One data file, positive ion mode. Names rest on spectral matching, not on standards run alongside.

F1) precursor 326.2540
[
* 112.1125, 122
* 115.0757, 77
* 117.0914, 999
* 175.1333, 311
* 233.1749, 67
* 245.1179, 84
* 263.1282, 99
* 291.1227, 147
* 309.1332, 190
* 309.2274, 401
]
C15H36NO6+; most likely C15H32O6 as [M+NH4]+. No structure assigned. Class: Organooxygen compounds. It comes off at 221 s.
Annotated peaks: m/z 115.0757 C6H11O2+ | m/z 117.0914 C6H13O2+ | m/z 175.1333 C9H19O3+ | m/z 233.1749 C12H25O4+ (C3H11NO2 lost) | m/z 309.2274 C15H33O6+ (NH3 lost)

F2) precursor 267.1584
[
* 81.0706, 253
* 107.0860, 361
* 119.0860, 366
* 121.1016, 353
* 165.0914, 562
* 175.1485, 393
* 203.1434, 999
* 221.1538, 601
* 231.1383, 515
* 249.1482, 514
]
The ion is C15H23O4+. It comes off at 231 s.
Annotated peaks: m/z 81.0706 C6H9+ | m/z 107.0860 C8H11+ | m/z 119.0860 C9H11+ | m/z 121.1016 C9H13+ | m/z 165.0914 C10H13O2+ | m/z 175.1485 C13H19+ (C2H4O4 lost) | m/z 203.1434 C14H19O+ (CH2O2 + H2O lost) | m/z 221.1538 C14H21O2+ (CH2O2 lost) | m/z 231.1383 C15H19O2+ (2 H2O lost)

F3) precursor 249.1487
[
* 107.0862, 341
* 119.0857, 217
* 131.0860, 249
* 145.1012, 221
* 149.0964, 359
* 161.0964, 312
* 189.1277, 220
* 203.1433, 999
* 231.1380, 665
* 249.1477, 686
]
[M+H]+ of C15H20O3. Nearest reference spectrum parthenolide, C=C1C(=O)OC2C1CCC(C)=CCCC1(C)OC21; the fit is partial, so an isomer is as likely. Alternative with the same formula: Damsin (C=C1C(=O)OC2C1CCC(C)C1CCC(=O)C12C). May be an in-source fragment of F2. It comes off at 228 s.
Annotated peaks: m/z 107.0862 C8H11+ | m/z 119.0857 C9H11+ | m/z 131.0860 C10H11+ | m/z 145.1012 C11H13+ | m/z 161.0964 C11H13O+ (C4H8O2 lost) | m/z 189.1277 C13H17O+ (C2H4O2 lost) | m/z 203.1433 C14H19O+ (CH2O2 lost) | m/z 231.1380 C15H19O2+ (H2O lost) | m/z 249.1477 C15H21O3+ (precursor)

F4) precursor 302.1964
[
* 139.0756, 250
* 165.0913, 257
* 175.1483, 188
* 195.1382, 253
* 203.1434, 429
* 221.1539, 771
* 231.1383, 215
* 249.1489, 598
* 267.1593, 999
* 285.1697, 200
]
C15H28NO5+; most likely C15H24O5 as [M+NH4]+. No structure assigned. It comes off at 231 s.
Annotated peaks: m/z 139.0756 C8H11O2+ | m/z 165.0913 C10H13O2+ | m/z 175.1483 C13H19+ | m/z 195.1382 C12H19O2+ | m/z 203.1434 C14H19O+ (CH9NO4 lost) | m/z 221.1539 C14H21O2+ (CH7NO3 lost) | m/z 231.1383 C15H19O2+ (H9NO3 lost) | m/z 249.1489 C15H21O3+ (2 H2O + NH3 lost) | m/z 267.1593 C15H23O4+ (H2O + NH3 lost) | m/z 285.1697 C15H25O5+ (NH3 lost)

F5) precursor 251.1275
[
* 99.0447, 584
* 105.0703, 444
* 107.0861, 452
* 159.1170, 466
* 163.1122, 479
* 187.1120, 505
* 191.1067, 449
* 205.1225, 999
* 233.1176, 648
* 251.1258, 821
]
Unassigned. It comes off at 223 s.

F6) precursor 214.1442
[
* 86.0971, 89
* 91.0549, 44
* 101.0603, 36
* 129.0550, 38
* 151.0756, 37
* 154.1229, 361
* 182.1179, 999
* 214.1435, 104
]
The ion is C11H20NO3+. It comes off at 233 s.
Annotated peaks: m/z 86.0971 C5H12N+ | m/z 91.0549 C7H7+ | m/z 154.1229 C9H16NO+ (C2H4O2 lost) | m/z 182.1179 C10H16NO2+ (CH4O lost) | m/z 214.1435 C11H20NO3+ (precursor)

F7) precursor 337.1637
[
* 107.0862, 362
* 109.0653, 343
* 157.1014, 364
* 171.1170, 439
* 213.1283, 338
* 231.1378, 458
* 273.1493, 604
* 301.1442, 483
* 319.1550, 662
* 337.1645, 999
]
C18H25O6+; most likely C18H24O6 as [M+H]+. No structure assigned. It comes off at 232 s.
Annotated peaks: m/z 107.0862 C8H11+ | m/z 109.0653 C7H9O+ | m/z 157.1014 C12H13+ | m/z 171.1170 C13H15+ | m/z 213.1283 C15H17O+ | m/z 273.1493 C17H21O3+ (CH2O2 + H2O lost) | m/z 301.1442 C18H21O4+ (2 H2O lost) | m/z 319.1550 C18H23O5+ (H2O lost) | m/z 337.1645 C18H25O6+ (precursor)

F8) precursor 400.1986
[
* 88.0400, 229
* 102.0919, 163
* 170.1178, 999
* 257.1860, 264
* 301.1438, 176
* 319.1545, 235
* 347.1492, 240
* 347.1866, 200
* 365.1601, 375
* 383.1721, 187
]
The ion is C19H30NO8+. It comes off at 228 s.
Annotated peaks: m/z 170.1178 C9H16NO2+ | m/z 301.1438 C18H21O4+ (CH9NO4 lost) | m/z 319.1545 C18H23O5+ (CH7NO3 lost) | m/z 347.1492 C19H23O6+ (2 H2O + NH3 lost) | m/z 365.1601 C19H25O7+ (H2O + NH3 lost) | m/z 383.1721 C19H27O8+ (NH3 lost)

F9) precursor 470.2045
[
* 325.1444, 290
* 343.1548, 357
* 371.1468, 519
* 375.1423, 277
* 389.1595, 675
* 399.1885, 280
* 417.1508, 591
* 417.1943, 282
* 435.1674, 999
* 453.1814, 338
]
C22H32NO10+; most likely C22H28O10 as [M+NH4]+. No structure assigned. It comes off at 220 s.
Annotated peaks: m/z 325.1444 C20H21O4+ | m/z 343.1548 C20H23O5+ | m/z 435.1674 C22H27O9+ (H2O + NH3 lost)

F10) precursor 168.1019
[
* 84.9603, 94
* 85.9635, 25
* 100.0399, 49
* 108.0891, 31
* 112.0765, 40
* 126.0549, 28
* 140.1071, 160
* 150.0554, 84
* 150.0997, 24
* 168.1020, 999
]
The ion is C9H14NO2+. This ion alone may not settle the call. It comes off at 219 s.
Annotated peaks: m/z 100.0399 C4H6NO2+ (C5H8 lost) | m/z 112.0765 C6H10NO+ (C3H4O lost) | m/z 126.0549 C6H8NO2+ (C3H6 lost) | m/z 140.1071 C8H14NO+ (CO lost) | m/z 168.1020 C9H14NO2+ (precursor)

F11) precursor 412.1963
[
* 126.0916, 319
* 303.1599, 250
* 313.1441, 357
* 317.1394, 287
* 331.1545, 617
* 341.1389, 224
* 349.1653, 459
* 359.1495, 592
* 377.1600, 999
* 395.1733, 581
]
The ion is C20H30NO8+. It comes off at 232 s.
Annotated peaks: m/z 303.1599 C18H23O4+ | m/z 313.1441 C19H21O4+ (CH9NO4 lost) | m/z 317.1394 C18H21O5+ (C2H9NO3 lost) | m/z 331.1545 C19H23O5+ (CH7NO3 lost) | m/z 341.1389 C20H21O5+ (H9NO3 lost) | m/z 349.1653 C19H25O6+ (CH5NO2 lost) | m/z 359.1495 C20H23O6+ (2 H2O + NH3 lost) | m/z 377.1600 C20H25O7+ (H2O + NH3 lost) | m/z 395.1733 C20H27O8+ (NH3 lost)

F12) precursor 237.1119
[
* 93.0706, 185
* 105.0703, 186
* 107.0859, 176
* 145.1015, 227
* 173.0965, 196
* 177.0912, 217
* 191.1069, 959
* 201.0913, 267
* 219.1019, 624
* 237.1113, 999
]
Not annotated. It comes off at 234 s.

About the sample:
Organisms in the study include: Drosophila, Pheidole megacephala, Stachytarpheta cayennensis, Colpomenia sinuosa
MS platform: Q Exactive
Preparation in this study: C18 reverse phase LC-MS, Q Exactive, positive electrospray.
Sample: extract: methanol (100%); latitude and longitude as deposited: 21.64 N, 158.07 W; material: seawater dissolved organic matter; method: C18 reverse phase, positive mode, Q Exactive
Study: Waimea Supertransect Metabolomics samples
